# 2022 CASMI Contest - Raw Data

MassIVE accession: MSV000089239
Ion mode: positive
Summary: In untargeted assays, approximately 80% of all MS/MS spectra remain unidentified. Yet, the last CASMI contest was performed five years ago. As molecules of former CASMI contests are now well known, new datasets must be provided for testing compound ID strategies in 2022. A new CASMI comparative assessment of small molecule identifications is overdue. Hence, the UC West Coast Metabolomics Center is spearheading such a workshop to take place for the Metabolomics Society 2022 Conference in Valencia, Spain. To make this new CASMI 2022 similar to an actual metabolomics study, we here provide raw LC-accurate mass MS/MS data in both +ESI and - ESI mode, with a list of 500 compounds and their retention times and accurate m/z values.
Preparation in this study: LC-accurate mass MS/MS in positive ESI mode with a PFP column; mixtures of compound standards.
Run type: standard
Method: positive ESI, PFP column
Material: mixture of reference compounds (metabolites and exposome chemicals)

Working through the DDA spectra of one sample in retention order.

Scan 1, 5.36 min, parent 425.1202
- 425.1213 | 0.074 <C21H22NaO8+ precursor>
- 410.0967 | 0.894 <C20H19NaO8+•>
- 405.1691 | 0.044
- 395.0732 | 1.000 <C19H16NaO8+ (C2H6 lost)>
- 367.0787 | 0.176 <C18H16NaO7+ (C3H6O lost)>
- 215.8890 | 0.038
- 215.8161 | 0.240
- 127.1097 | 0.035
- 80.0582 | 0.040
- 77.9800 | 0.041
- 56.9745 | 0.041
Annotation: Likely formula C21H22O8 ([M+Na]+, ion C21H22NaO8+).
Ranked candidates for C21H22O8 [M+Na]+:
Nobiletin, COc1ccc(-c2cc(=O)c3c(OC)c(OC)c(OC)c(OC)c3o2)cc1OC: 0.30
COc1ccc(OC)c(-c2cc(=O)c3c(OC)c(OC)c(OC)c(OC)c3o2)c1: 0.05
Hexamethylquercetagetin, COc1ccc(-c2oc3cc(OC)c(OC)c(OC)c3c(=O)c2OC)cc1OC: 0.03
other: 0.62

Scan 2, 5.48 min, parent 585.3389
- 585.3390 | 1.000 <C32H50NaO8+ precursor>
- 525.3193 | 0.069 <C30H46NaO6+ (C2H4O2 lost)>
- 267.1201 | 0.651 <C12H20NaO5+>
- 266.1136 | 0.073
- 251.0889 | 0.615 <C11H16NaO5+>
- 207.0993 | 0.094 <C10H16NaO3+>
- 181.0835 | 0.381 <C8H14NaO3+>
- 109.0261 | 0.027 <C4H6NaO2+>
- 65.0351 | 0.021
Annotation: Likely formula C32H50O8 ([M+Na]+, ion C32H50NaO8+).
Ranked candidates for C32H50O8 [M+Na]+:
Hemslecin A, CC(=O)OC(C)(C)CCC(=O)C(C)(O)C1C(O)CC2(C)C3CC=C4C(CC(O)C(O)C4(C)C)C3(C)C(=O)CC12C: 0.24
other: 0.76

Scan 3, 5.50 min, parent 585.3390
- 585.3387 | 1.000 <C32H50NaO8+ precursor>
- 525.3159 | 0.068
- 267.1200 | 0.597 <C12H20NaO5+>
- 266.1126 | 0.071
- 251.0887 | 0.560 <C11H16NaO5+>
- 207.0983 | 0.074 <C10H16NaO3+>
- 181.0833 | 0.333 <C8H14NaO3+>
- 109.0261 | 0.018
- 65.0351 | 0.023
Annotation: Likely formula C32H50O8 ([M+Na]+, ion C32H50NaO8+).
Ranked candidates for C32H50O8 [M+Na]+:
Hemslecin A, CC(=O)OC(C)(C)CCC(=O)C(C)(O)C1C(O)CC2(C)C3CC=C4C(CC(O)C(O)C4(C)C)C3(C)C(=O)CC12C: 0.24
other: 0.76

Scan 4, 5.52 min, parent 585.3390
- 585.3392 | 1.000 <C32H50NaO8+ precursor>
- 525.3188 | 0.067 <C30H46NaO6+ (C2H4O2 lost)>
- 267.1202 | 0.549 <C12H20NaO5+>
- 266.1121 | 0.085
- 251.0889 | 0.485 <C11H16NaO5+>
- 207.0990 | 0.059 <C10H16NaO3+>
- 181.0835 | 0.294 <C8H14NaO3+>
- 109.0256 | 0.018
- 65.0352 | 0.021
Annotation: Likely formula C32H50O8 ([M+Na]+, ion C32H50NaO8+).
Ranked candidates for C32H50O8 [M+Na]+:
Hemslecin A, CC(=O)OC(C)(C)CCC(=O)C(C)(O)C1C(O)CC2(C)C3CC=C4C(CC(O)C(O)C4(C)C)C3(C)C(=O)CC12C: 0.24
other: 0.76

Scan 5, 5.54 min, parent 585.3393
- 585.3391 | 1.000 <C32H50NaO8+ precursor>
- 525.3159 | 0.060
- 267.1204 | 0.471 <C12H20NaO5+>
- 266.1126 | 0.030
- 251.0888 | 0.408 <C11H16NaO5+>
- 220.0898 | 0.020
- 207.0986 | 0.071 <C10H16NaO3+>
- 189.0214 | 0.015
- 181.0833 | 0.304 <C8H14NaO3+>
- 145.0274 | 0.017
- 109.0264 | 0.015
- 88.0794 | 0.017
- 65.0352 | 0.022
Annotation: Likely formula C32H50O8 ([M+Na]+, ion C32H50NaO8+).
Ranked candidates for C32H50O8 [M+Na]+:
Hemslecin A, CC(=O)OC(C)(C)CCC(=O)C(C)(O)C1C(O)CC2(C)C3CC=C4C(CC(O)C(O)C4(C)C)C3(C)C(=O)CC12C: 0.24
other: 0.76

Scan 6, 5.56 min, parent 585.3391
- 585.3386 | 0.993 <C32H50NaO8+ precursor>
- 525.3179 | 1.000 <C30H46NaO6+ (C2H4O2 lost)>
- 267.1204 | 0.553 <C12H20NaO5+>
- 266.1125 | 0.052
- 251.0889 | 0.584 <C11H16NaO5+>
- 215.8462 | 0.128
- 207.0988 | 0.298 <C10H16NaO3+>
- 181.0834 | 0.337 <C8H14NaO3+>
- 109.0259 | 0.099 <C4H6NaO2+>
Annotation: Likely formula C32H50O8 ([M+Na]+, ion C32H50NaO8+).
Ranked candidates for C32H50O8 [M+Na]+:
Hemslecin A, CC(=O)OC(C)(C)CCC(=O)C(C)(O)C1C(O)CC2(C)C3CC=C4C(CC(O)C(O)C4(C)C)C3(C)C(=O)CC12C: 0.24
other: 0.76

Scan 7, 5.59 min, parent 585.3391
- 585.3392 | 0.995 <C32H50NaO8+ precursor>
- 525.3174 | 1.000 <C30H46NaO6+ (C2H4O2 lost)>
- 307.7904 | 0.055
- 267.1205 | 0.553 <C12H20NaO5+>
- 251.0882 | 0.485 <C11H16NaO5+>
- 215.8369 | 0.268
- 207.0986 | 0.259 <C10H16NaO3+>
- 181.0835 | 0.315 <C8H14NaO3+>
- 136.0576 | 0.056
Annotation: Likely formula C32H50O8 ([M+Na]+, ion C32H50NaO8+).
Ranked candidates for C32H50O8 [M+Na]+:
Hemslecin A, CC(=O)OC(C)(C)CCC(=O)C(C)(O)C1C(O)CC2(C)C3CC=C4C(CC(O)C(O)C4(C)C)C3(C)C(=O)CC12C: 0.23
other: 0.77
